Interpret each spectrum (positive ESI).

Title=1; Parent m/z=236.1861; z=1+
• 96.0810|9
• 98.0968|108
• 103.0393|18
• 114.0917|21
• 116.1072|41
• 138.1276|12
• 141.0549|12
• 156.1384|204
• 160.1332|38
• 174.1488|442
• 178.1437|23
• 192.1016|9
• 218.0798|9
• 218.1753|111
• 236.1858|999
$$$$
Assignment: Ion C11H26NO4+, likely [M+H]+ of C11H25NO4; structure open. RT 79 s.
Assigned peaks: 98.0968 C6H12N+; 103.0393 C4H7O3+; 114.0917 C6H12NO+; 116.1072 C6H14NO+; 156.1384 C9H18NO+ (loss of C2H8O3); 160.1332 C8H18NO2+ (loss of C3H8O2); 174.1488 C9H20NO2+ (loss of C2H6O2); 178.1437 C8H20NO3+ (loss of C3H6O); 218.1753 C11H24NO3+ (loss of H2O); 236.1858 C11H26NO4+ (precursor)
Candidates for C11H25NO4 [M+H]+, with the chance of each: CC(O)CN(CC(C)O)CC(C)OCCO: 0.38; none of these: 0.62

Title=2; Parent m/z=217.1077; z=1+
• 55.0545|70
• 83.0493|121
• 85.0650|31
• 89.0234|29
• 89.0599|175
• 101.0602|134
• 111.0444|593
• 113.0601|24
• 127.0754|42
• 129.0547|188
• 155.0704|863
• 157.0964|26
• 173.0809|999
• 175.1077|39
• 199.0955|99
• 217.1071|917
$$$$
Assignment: The ion is C10H17O5+. RT 77 s.
Assigned peaks: 55.0545 C4H7+; 83.0493 C5H7O+; 89.0599 C4H9O2+; 101.0602 C5H9O2+; 111.0444 C6H7O2+; 127.0754 C7H11O2+ (loss of C3H6O3); 129.0547 C6H9O3+ (loss of C4H8O2); 155.0704 C8H11O3+ (loss of C2H6O2); 173.0809 C8H13O4+ (loss of C2H4O); 199.0955 C10H15O4+ (loss of H2O); 217.1071 C10H17O5+ (precursor)

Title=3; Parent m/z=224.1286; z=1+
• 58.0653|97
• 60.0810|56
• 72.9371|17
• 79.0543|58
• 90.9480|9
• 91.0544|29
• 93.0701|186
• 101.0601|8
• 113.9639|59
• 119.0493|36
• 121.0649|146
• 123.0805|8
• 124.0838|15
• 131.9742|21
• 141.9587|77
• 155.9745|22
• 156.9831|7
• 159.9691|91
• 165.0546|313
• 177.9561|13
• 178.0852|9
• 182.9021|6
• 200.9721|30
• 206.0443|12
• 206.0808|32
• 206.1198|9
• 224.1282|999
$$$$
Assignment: The ion is C12H18NO3+. RT 80 s.
Assigned peaks: 58.0653 C3H8N+; 60.0810 C3H10N+; 79.0543 C6H7+; 91.0544 C7H7+; 93.0701 C7H9+; 119.0493 C8H7O+; 121.0649 C8H9O+; 165.0546 C9H9O3+ (loss of C3H9N); 224.1282 C12H18NO3+ (precursor)

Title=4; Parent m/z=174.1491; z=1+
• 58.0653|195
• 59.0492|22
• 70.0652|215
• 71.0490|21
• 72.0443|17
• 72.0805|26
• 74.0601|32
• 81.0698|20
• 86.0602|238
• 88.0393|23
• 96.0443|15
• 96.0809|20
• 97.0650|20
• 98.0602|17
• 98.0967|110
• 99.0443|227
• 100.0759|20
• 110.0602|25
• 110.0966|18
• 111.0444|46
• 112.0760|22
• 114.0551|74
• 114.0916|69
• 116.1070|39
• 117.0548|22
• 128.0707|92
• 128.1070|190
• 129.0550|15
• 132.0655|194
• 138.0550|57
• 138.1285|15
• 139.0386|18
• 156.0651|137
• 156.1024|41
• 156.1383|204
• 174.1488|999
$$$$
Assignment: The ion is C9H20NO2+. Possibly formed in the source. RT 77 s.
Assigned peaks: 58.0653 C3H8N+; 59.0492 C3H7O+; 70.0652 C4H8N+; 71.0490 C4H7O+; 72.0443 C3H6NO+; 72.0805 C4H10N+; 74.0601 C3H8NO+; 81.0698 C6H9+ (loss of C3H11NO2); 86.0602 C4H8NO+ (loss of C5H12O); 88.0393 C3H6NO2+ (loss of C6H14); 96.0809 C6H10N+ (loss of C3H10O2); 97.0650 C6H9O+ (loss of C3H11NO); 98.0967 C6H12N+ (loss of C3H8O2); 100.0759 C5H10NO+ (loss of C4H10O); 110.0966 C7H12N+ (loss of C2H8O2); 112.0760 C6H10NO+ (loss of C3H10O); 114.0916 C6H12NO+ (loss of C3H8O); 116.1070 C6H14NO+ (loss of C3H6O); 128.1070 C7H14NO+ (loss of C2H6O); 138.1285 C9H16N+ (loss of 2 H2O); 156.1383 C9H18NO+ (loss of H2O); 174.1488 C9H20NO2+ (precursor)

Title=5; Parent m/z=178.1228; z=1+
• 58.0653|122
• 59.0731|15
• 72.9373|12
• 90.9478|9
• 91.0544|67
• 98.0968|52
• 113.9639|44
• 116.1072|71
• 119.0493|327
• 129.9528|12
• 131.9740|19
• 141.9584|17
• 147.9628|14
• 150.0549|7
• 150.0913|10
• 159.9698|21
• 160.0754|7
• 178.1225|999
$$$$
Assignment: The ion is C11H16NO+. RT 79 s.
Assigned peaks: 58.0653 C3H8N+; 91.0544 C7H7+ (loss of C4H9NO); 98.0968 C6H12N+ (loss of C5H4O); 119.0493 C8H7O+ (loss of C3H9N); 178.1225 C11H16NO+ (precursor)
Candidates for C11H16NO [M]+, with the chance of each: (3-formylphenyl)methyl-trimethylazanium, C[N+](C)(C)Cc1cccc(C=O)c1: 0.08; (2-formylphenyl)methyl-trimethylazanium, C[N+](C)(C)Cc1ccccc1C=O: 0.08; trimethyl(phenacyl)azanium, C[N+](C)(C)CC(=O)c1ccccc1: 0.08; (4-formylphenyl)methyl-trimethylazanium, C[N+](C)(C)Cc1ccc(C=O)cc1: 0.04; none of these: 0.72

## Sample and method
Organism listed for the study: Cyanobacteria
Instrument: Q Exactive
Preparation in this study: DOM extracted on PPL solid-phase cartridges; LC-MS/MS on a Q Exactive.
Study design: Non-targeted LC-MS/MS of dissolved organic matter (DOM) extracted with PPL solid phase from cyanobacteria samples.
Extract: PPL solid phase extraction
Material: dissolved organic matter PPL extract
Study: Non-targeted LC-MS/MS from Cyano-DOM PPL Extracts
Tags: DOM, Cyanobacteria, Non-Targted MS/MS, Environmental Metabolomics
